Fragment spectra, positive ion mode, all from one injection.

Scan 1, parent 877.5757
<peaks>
<pt mz="183.148" y="67" ann="C10H19N2O+"/>
<pt mz="211.143" y="245" ann="C11H19N2O2+"/>
<pt mz="229.153" y="81" ann="C11H21N2O3+"/>
<pt mz="324.227" y="249" ann="C17H30N3O3+"/>
<pt mz="325.230" y="47"/>
<pt mz="326.207" y="74"/>
<pt mz="439.290" y="999"/>
<pt mz="440.293" y="236"/>
</peaks>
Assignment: The ion is C44H77N8O10+. Likely class: Polypeptides. (p = 0.92). RT 3.9 min.

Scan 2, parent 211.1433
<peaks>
<pt mz="86.097" y="57" ann="C5H12N+"/>
<pt mz="96.080" y="32"/>
<pt mz="98.058" y="209" ann="C5H8NO+"/>
<pt mz="113.068" y="36"/>
<pt mz="114.090" y="87" ann="C6H12NO+ loss of C5H7NO"/>
<pt mz="125.070" y="35"/>
<pt mz="126.077" y="49"/>
<pt mz="138.126" y="398" ann="C9H16N+ loss of C2H3NO2"/>
<pt mz="139.131" y="70"/>
<pt mz="140.046" y="86"/>
<pt mz="153.064" y="123" ann="C7H9N2O2+ loss of C4H10"/>
<pt mz="154.072" y="999"/>
<pt mz="155.075" y="81"/>
<pt mz="155.153" y="109" ann="C9H19N2+ loss of C2O2"/>
<pt mz="156.156" y="30"/>
<pt mz="167.061" y="362"/>
<pt mz="183.148" y="280" ann="C10H19N2O+ loss of CO"/>
<pt mz="184.151" y="36"/>
<pt mz="185.070" y="365"/>
<pt mz="194.116" y="53" ann="C11H16NO2+ loss of NH3"/>
<pt mz="211.145" y="451" ann="C11H19N2O2+ (precursor)"/>
</peaks>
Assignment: Likely formula C11H18N2O2 ([M+H]+, ion C11H19N2O2+). Likely class: Carboxylic acids and derivatives. (p = 0.94). RT 3.0 min.
Chance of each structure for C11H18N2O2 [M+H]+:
- Cyclo(proline-leucine), CC(C)CC1NC(=O)C2CCCN2C1=O 44%
- CC(C)(C)C1C(=O)NC2CCCN2C1=O 5%
- something else 51%

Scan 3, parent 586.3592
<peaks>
<pt mz="120.077" y="48" ann="C3H10N3O2+"/>
<pt mz="126.054" y="43" ann="C6H8NO2+"/>
<pt mz="155.078" y="42"/>
<pt mz="183.148" y="420" ann="C10H19N2O+"/>
<pt mz="184.149" y="40"/>
<pt mz="201.121" y="31"/>
<pt mz="211.144" y="573" ann="C11H19N2O2+"/>
<pt mz="212.102" y="36"/>
<pt mz="212.146" y="80"/>
<pt mz="217.133" y="45" ann="C13H17N2O+"/>
<pt mz="227.115" y="52"/>
<pt mz="228.135" y="36"/>
<pt mz="229.154" y="73" ann="C11H21N2O3+"/>
<pt mz="230.115" y="35"/>
<pt mz="244.131" y="47" ann="C15H18NO2+"/>
<pt mz="245.127" y="41" ann="C14H17N2O2+"/>
<pt mz="255.113" y="55" ann="C15H15N2O2+"/>
<pt mz="263.137" y="999" ann="C14H19N2O3+"/>
<pt mz="264.142" y="192"/>
<pt mz="283.106" y="31"/>
<pt mz="284.127" y="45" ann="C17H18NO3+"/>
<pt mz="306.215" y="56"/>
<pt mz="324.228" y="69"/>
<pt mz="376.219" y="98"/>
<pt mz="377.220" y="39"/>
<pt mz="473.275" y="42"/>
<pt mz="558.015" y="40"/>
<pt mz="586.357" y="151" ann="C31H48N5O6+ (precursor)"/>
</peaks>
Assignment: Likely formula C31H47N5O6 ([M+H]+, ion C31H48N5O6+). (p = 0.96). RT 5.1 min.
Chance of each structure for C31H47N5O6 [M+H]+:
- CC(C)CC(N)C(=O)N1CCCC1C(=O)NC(CC(C)C)C(=O)N1CCCC1C(=O)NC(Cc1ccccc1)C(=O)O 10%
- CCC(C)C(NC(=O)C1CCCN1C(=O)C(N)CC(C)C)C(=O)N1CCCC1C(=O)NC(Cc1ccccc1)C(=O)O (in silico) 3%
- something else 87%

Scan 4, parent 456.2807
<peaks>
<pt mz="86.096" y="67" ann="C5H12N+"/>
<pt mz="101.067" y="64"/>
<pt mz="110.070" y="65" ann="C5H8N3+"/>
<pt mz="115.085" y="174"/>
<pt mz="132.101" y="78" ann="C6H14NO2+"/>
<pt mz="169.133" y="252" ann="C9H17N2O+"/>
<pt mz="181.096" y="92" ann="C9H13N2O2+"/>
<pt mz="183.112" y="68" ann="C9H15N2O2+"/>
<pt mz="197.128" y="552" ann="C10H17N2O2+"/>
<pt mz="198.123" y="454" ann="C9H16N3O2+"/>
<pt mz="209.091" y="94" ann="C10H13N2O3+"/>
<pt mz="215.140" y="57"/>
<pt mz="226.118" y="999" ann="C10H16N3O3+"/>
<pt mz="227.123" y="132"/>
<pt mz="228.133" y="65" ann="C10H18N3O3+"/>
<pt mz="229.117" y="72" ann="C10H17N2O4+"/>
<pt mz="229.152" y="96" ann="C11H21N2O3+"/>
<pt mz="242.150" y="633"/>
<pt mz="243.134" y="556" ann="C11H19N2O4+"/>
<pt mz="244.130" y="204"/>
<pt mz="260.160" y="391" ann="C11H22N3O4+"/>
<pt mz="307.177" y="61"/>
<pt mz="325.186" y="96" ann="C15H25N4O4+"/>
<pt mz="340.188" y="324"/>
<pt mz="341.190" y="74"/>
<pt mz="357.212" y="884" ann="C16H29N4O5+ loss of C5H9NO"/>
<pt mz="358.212" y="150" ann="C20H28N3O3+ loss of CH10N2O3"/>
<pt mz="456.280" y="139" ann="C21H38N5O6+ (precursor)"/>
</peaks>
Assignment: Likely formula C21H37N5O6 ([M+H]+, ion C21H38N5O6+). (p = 0.98). RT 3.2 min.
Chance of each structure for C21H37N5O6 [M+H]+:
- CC(C)CC(NC(=O)C(CCC(N)=O)NC(=O)C1CCCN1C(=O)C(N)C(C)C)C(=O)O (in silico) 15%
- CCC(C)C(NC(=O)C(CCC(N)=O)NC(=O)C1CCCN1C(=O)C(N)C(C)C)C(=O)O (in silico) 5%
- something else 80%

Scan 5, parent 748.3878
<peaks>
<pt mz="136.074" y="404" ann="C8H10NO+"/>
<pt mz="169.132" y="358" ann="C9H17N2O+"/>
<pt mz="181.096" y="287" ann="C9H13N2O2+"/>
<pt mz="187.070" y="61"/>
<pt mz="197.128" y="449" ann="C10H17N2O2+"/>
<pt mz="212.101" y="141"/>
<pt mz="229.154" y="234" ann="C11H21N2O3+"/>
<pt mz="231.168" y="204" ann="C11H23N2O3+"/>
<pt mz="245.112" y="93"/>
<pt mz="264.133" y="61" ann="C13H18N3O3+"/>
<pt mz="275.101" y="82"/>
<pt mz="280.163" y="110" ann="C14H22N3O3+"/>
<pt mz="292.128" y="552"/>
<pt mz="293.131" y="86"/>
<pt mz="300.155" y="227"/>
<pt mz="328.221" y="999"/>
<pt mz="329.224" y="194"/>
<pt mz="399.222" y="70"/>
<pt mz="421.170" y="333"/>
<pt mz="422.176" y="72"/>
<pt mz="440.249" y="232"/>
<pt mz="441.254" y="62"/>
<pt mz="457.262" y="204"/>
<pt mz="458.268" y="59"/>
<pt mz="528.268" y="64"/>
<pt mz="617.290" y="114"/>
<pt mz="746.395" y="59"/>
<pt mz="748.386" y="254" ann="C35H54N7O11+ (precursor)"/>
</peaks>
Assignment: Likely formula C35H53N7O11 ([M+H]+, ion C35H54N7O11+). Likely class: Carboxylic acids and derivatives. (p = 0.94). RT 3.8 min.
Chance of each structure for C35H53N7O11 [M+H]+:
- CC(C)CC(NC(=O)C(NC(=O)C1CCCN1C(=O)C(CCC(=O)O)NC(=O)C(CCC(N)=O)NC(=O)C(N)Cc1ccc(O)cc1)C(C)C)C(=O)O 51%
- something else 49%

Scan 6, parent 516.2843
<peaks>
<pt mz="86.095" y="45" ann="C5H12N+"/>
<pt mz="104.054" y="40"/>
<pt mz="120.081" y="49" ann="C8H10N+"/>
<pt mz="129.100" y="59"/>
<pt mz="153.102" y="501" ann="C8H13N2O+"/>
<pt mz="154.103" y="39"/>
<pt mz="171.112" y="85" ann="C8H15N2O2+"/>
<pt mz="172.113" y="63" ann="C9H18NS+"/>
<pt mz="175.109" y="66"/>
<pt mz="183.152" y="48"/>
<pt mz="201.105" y="999" ann="C9H17N2OS+"/>
<pt mz="202.111" y="118"/>
<pt mz="203.099" y="55"/>
<pt mz="217.137" y="303" ann="C10H21N2OS+"/>
<pt mz="218.140" y="45"/>
<pt mz="226.118" y="36"/>
<pt mz="229.101" y="707"/>
<pt mz="229.155" y="45" ann="C11H21N2O3+"/>
<pt mz="230.105" y="80"/>
<pt mz="231.102" y="38"/>
<pt mz="245.131" y="84"/>
<pt mz="288.193" y="93"/>
<pt mz="306.107" y="135"/>
<pt mz="342.185" y="97"/>
<pt mz="373.186" y="38"/>
<pt mz="399.210" y="43"/>
<pt mz="419.191" y="358" ann="C17H31N4O6S+ loss of C6H11N"/>
<pt mz="420.193" y="35"/>
</peaks>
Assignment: Likely formula C23H41N5O6S ([M+H]+, ion C23H42N5O6S+). Likely class: Polypeptides. (p = 0.97). RT 3.8 min.

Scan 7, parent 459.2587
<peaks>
<pt mz="86.096" y="33"/>
<pt mz="98.060" y="78" ann="C5H8NO+"/>
<pt mz="110.070" y="52" ann="C5H8N3+"/>
<pt mz="120.080" y="40"/>
<pt mz="126.054" y="66" ann="C6H8NO2+"/>
<pt mz="157.100" y="39"/>
<pt mz="169.133" y="218" ann="C9H17N2O+"/>
<pt mz="175.118" y="34"/>
<pt mz="183.150" y="72"/>
<pt mz="195.114" y="71" ann="C15H15+"/>
<pt mz="197.094" y="41"/>
<pt mz="197.129" y="200"/>
<pt mz="198.131" y="34"/>
<pt mz="199.108" y="39"/>
<pt mz="201.125" y="32"/>
<pt mz="211.140" y="35"/>
<pt mz="217.132" y="117" ann="C13H17N2O+"/>
<pt mz="227.103" y="60" ann="C10H15N2O4+"/>
<pt mz="229.156" y="114"/>
<pt mz="245.131" y="52" ann="C19H17+"/>
<pt mz="263.140" y="999"/>
<pt mz="264.142" y="117"/>
<pt mz="274.187" y="55"/>
<pt mz="360.191" y="726" ann="C19H26N3O4+ loss of C5H9NO"/>
<pt mz="361.196" y="171"/>
<pt mz="362.197" y="32"/>
</peaks>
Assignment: Likely formula C24H34N4O5 ([M+H]+, ion C24H35N4O5+). Likely class: Polypeptides. (p = 0.97). RT 3.7 min.
Chance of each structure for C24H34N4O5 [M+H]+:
- CC(C)C(N)C(=O)N1CCCC1C(=O)N1CCCC1C(=O)NC(Cc1ccccc1)C(=O)O (in silico) 23%
- something else 77%

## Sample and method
Species: Staphylococcus aureus
Instrument: impact
Time: 3.5 h
Strain: LAC
Medium: CA-MHB
Method: positive polarity, MS2
Dataset: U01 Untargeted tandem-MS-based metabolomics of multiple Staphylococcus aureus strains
